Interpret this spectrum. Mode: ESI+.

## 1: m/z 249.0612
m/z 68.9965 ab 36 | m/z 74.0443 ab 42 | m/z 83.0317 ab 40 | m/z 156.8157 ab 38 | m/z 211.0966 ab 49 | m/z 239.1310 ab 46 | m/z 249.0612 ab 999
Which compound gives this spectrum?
No confident match or formula. Retention 1.1 min.

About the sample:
Source: Homo sapiens
Acquired on: Q Exactive
Study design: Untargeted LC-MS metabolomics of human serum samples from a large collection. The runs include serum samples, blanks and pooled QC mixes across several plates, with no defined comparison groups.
Material: serum
Study: U19 T1000 Serum Untargeted Metabolomics
